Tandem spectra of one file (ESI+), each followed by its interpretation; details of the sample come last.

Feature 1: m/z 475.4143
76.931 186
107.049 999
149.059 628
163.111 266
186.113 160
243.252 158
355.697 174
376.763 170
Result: Ion C31H55O3+, likely [M+H]+ of C31H54O3; structure open. Class: Fatty Acyls. It comes off at 881 s. Collision energy 35.
Peaks: m/z 163.111 C11H15O+ | m/z 149.059 C9H9O2+ | m/z 107.049 C7H7O+
Structure candidates for C31H54O3 [M+H]+, most likely first: octadecyl 3-(3-tert-butyl-4-hydroxyphenyl)propanoate, CCCCCCCCCCCCCCCCCCOC(=O)CCc1ccc(O)c(C(C)(C)C)c1: 0.52 | tetradecyl 3-(3,5-ditert-butyl-4-hydroxyphenyl)propanoate, CCCCCCCCCCCCCCOC(=O)CCc1cc(C(C)(C)C)c(O)c(C(C)(C)C)c1: 0.04 | other: 0.44

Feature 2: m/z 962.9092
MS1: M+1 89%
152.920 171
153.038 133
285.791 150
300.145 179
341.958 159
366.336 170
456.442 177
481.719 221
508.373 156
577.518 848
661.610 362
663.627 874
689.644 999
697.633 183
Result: triacylglycerol; TG 58:1; C61H116O6; [M+NH4]+. It comes off at 882 s. Collision energy 35.
Peaks: m/z 697.633 C43H85O6+ | m/z 689.644 C45H85O4+ | m/z 663.627 C43H83O4+ | m/z 661.610 C43H81O4+ | m/z 577.518 C37H69O4+ | m/z 366.336 C23H44NO2+

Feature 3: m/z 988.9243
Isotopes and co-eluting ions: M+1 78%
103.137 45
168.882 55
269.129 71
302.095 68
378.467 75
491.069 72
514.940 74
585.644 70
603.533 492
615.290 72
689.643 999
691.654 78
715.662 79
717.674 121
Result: Lipid: TG 60:2 (C63H118O6, [M+NH4]+). It comes off at 886 s. Collision energy 35.
Peaks: m/z 717.674 C47H89O4+ | m/z 689.643 C45H85O4+ | m/z 603.533 C39H71O4+

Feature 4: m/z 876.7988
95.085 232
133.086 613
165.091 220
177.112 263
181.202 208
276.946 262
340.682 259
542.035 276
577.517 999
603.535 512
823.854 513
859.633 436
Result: Lipid: TG 52:2 (C55H102O6, [M+NH4]+). It comes off at 887 s. Collision energy 35.
Peaks: m/z 577.517 C37H69O4+ | m/z 165.091 C10H13O2+ | m/z 95.085 C7H11+

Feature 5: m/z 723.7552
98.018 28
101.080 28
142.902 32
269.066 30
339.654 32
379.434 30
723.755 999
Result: Not annotated. It comes off at 888 s. Collision energy 35.

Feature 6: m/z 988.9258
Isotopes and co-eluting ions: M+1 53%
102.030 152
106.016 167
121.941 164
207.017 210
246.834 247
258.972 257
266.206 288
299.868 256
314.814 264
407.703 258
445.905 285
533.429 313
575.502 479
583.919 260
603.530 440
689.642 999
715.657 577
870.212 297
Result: Level 3: TG 60:2 | C63H118O6 | [M+NH4]+. It comes off at 889 s. Collision energy 35.
Peaks: m/z 715.657 C47H87O4+ | m/z 689.642 C45H85O4+ | m/z 575.502 C37H67O4+

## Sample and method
Organism: Homo sapiens
MS platform: Obitrap ID-X Tribrid
Study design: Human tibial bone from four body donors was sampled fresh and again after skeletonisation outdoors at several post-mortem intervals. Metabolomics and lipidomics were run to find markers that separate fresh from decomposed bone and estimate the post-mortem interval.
Decomposition stage: Skeletonised
Method: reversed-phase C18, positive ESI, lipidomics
Material: tibial bone
Clinical group: deceased body donor
Time: 219 days post-mortem
Data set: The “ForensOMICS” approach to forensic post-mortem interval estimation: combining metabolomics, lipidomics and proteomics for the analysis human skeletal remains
